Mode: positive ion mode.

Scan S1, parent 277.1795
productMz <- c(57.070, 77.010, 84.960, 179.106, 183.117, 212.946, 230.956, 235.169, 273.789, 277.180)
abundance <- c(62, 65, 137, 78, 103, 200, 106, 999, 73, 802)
label <- c("C4H9+", NA, NA, "C11H15O2+ (C6H10O lost)", "C14H15+ (C3H10O3 lost)", NA, NA, "C15H23O2+ (C2H2O lost)", NA, "C17H25O3+ (precursor)")
Identity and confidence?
The ion is C17H25O3+. Retention time: 5.1 min.

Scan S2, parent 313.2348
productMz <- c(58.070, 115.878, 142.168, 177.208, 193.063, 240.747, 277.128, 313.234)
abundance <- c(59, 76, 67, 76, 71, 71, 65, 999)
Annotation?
Not annotated. Retention time: 6.3 min.

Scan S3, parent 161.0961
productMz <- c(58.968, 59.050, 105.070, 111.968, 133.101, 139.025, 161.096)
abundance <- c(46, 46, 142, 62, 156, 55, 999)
label <- c(NA, "C3H7O+", "C8H9+ (C3H4O lost)", NA, "C10H13+ (CO lost)", NA, "C11H13O+ (precursor)")
Identity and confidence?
The ion is C11H13O+. Retention time: 6.5 min.
Candidates for C11H12O [M+H]+, with the chance of each: 3-methylbicyclo[3.3.1]nona-1,3,5(9)-triene-2-carbaldehyde, Cc1cc2cc(c1C=O)CCC2, p=0.19; 2-[3-[(E)-prop-1-enyl]phenyl]oxirane, CC=Cc1cccc(C2CO2)c1, p=0.10; 2-tert-butylbicyclo[2.2.1]hepta-1,3,5-trien-7-one, CC(C)(C)C1=C2C=CC(=C1)C2=O, p=0.08; not listed, p=0.63

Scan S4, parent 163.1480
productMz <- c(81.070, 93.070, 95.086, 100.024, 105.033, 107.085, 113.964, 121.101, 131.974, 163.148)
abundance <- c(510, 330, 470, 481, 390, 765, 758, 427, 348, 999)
label <- c("C6H9+ (C6H10 lost)", "C7H9+ (C5H10 lost)", "C7H11+ (C5H8 lost)", NA, NA, "C8H11+ (C4H8 lost)", NA, "C9H13+ (C3H6 lost)", NA, "C12H19+ (precursor)")
What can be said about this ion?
The ion is C12H19+. Retention time: 6.7 min.

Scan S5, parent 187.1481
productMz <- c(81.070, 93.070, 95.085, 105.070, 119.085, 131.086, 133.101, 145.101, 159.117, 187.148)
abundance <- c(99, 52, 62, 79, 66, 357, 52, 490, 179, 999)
label <- c("C6H9+", "C7H9+ (C7H10 lost)", "C7H11+ (C7H8 lost)", "C8H9+ (C6H10 lost)", "C9H11+ (C5H8 lost)", "C10H11+ (C4H8 lost)", "C10H13+ (C4H6 lost)", "C11H13+ (C3H6 lost)", "C12H15+ (C2H4 lost)", "C14H19+ (precursor)")
Best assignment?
The ion is C14H19+. Retention time: 6.7 min.

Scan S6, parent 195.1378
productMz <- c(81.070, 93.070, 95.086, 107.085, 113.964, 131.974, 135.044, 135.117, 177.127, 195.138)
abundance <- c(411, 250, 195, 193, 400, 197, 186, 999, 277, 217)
label <- c("C6H9+", "C7H9+", "C7H11+", "C8H11+ (C4H8O2 lost)", NA, NA, NA, "C10H15+ (C2H4O2 lost)", "C12H17O+ (H2O lost)", "C12H19O2+ (precursor)")
Which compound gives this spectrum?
The ion is C12H19O2+. Likely class: Lactones. Retention time: 6.8 min.

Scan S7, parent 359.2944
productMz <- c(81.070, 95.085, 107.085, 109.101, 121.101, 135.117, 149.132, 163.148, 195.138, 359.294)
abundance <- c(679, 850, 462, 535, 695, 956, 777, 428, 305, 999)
label <- c("C6H9+", "C7H11+", "C8H11+", "C8H13+", "C9H13+", "C10H15+", "C11H17+", "C12H19+", "C12H19O2+", "C24H39O2+ (precursor)")
Best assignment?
C24H40O3, seen as [M+H-H2O]+. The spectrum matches Lithocholic acid, CC(CCC(=O)O)C1CCC2C3CCC4CC(O)CCC4(C)C3CCC12C (MSI level 2). Stereochemistry is not determined. Compound class: Lipids and lipid-like molecules / Steroids and steroid derivatives. Retention time: 6.8 min.

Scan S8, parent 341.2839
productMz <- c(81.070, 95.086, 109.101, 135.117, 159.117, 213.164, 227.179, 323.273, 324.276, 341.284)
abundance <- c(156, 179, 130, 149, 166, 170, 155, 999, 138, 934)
label <- c("C6H9+", "C7H11+", "C8H13+", "C10H15+", "C12H15+", "C16H21+", "C17H23+", "C24H35+ (H2O lost)", NA, "C24H37O+ (precursor)")
Which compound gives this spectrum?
The ion is C24H37O+. Likely class: Steroids and steroid derivatives. Retention time: 6.8 min.

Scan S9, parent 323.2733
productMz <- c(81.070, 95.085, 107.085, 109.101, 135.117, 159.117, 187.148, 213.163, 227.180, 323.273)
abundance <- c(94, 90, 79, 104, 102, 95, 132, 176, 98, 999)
label <- c("C6H9+", "C7H11+", "C8H11+", "C8H13+", "C10H15+", "C12H15+", "C14H19+", "C16H21+", "C17H23+ (C7H12 lost)", "C24H35+ (precursor)")
Best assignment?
The ion is C24H35+. Possibly an in-source product of S8. Retention time: 6.8 min.

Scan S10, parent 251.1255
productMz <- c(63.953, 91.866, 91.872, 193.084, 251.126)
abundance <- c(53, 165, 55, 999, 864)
label <- c(NA, NA, NA, "C9H14NaO3+ (C3H6O lost)", "C12H20NaO4+ (precursor)")
Identity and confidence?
The ion is C12H20NaO4+. Retention time: 8.9 min.

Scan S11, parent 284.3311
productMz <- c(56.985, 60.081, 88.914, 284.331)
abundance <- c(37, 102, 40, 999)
label <- c(NA, "C3H10N+", NA, "C19H42N+ (precursor)")
What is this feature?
The ion is C19H42N+. Likely class: Organonitrogen compounds. Retention time: 10.6 min.

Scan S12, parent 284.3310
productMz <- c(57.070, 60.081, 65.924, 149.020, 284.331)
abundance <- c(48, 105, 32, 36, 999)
label <- c("C4H9+", "C3H10N+", NA, NA, "C19H42N+ (precursor)")
Which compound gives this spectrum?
The ion is C19H42N+. Likely class: Organonitrogen compounds. Retention time: 11.1 min.

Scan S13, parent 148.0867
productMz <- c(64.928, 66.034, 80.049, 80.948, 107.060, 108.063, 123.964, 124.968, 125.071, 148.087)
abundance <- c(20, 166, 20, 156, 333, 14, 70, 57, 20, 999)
label <- c(NA, "C4H4N+ (C4H6N2 lost)", "C5H6N+ (C3H4N2 lost)", NA, "C6H7N2+ (C2H3N lost)", NA, NA, NA, NA, "C8H10N3+ (precursor)")
Which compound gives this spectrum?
The ion is C8H10N3+. Retention time: 11.8 min.

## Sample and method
Instrument: Q Exactive
Method: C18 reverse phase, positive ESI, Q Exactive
Run type: standard
Data set: ONR Primary Bile acids
Repository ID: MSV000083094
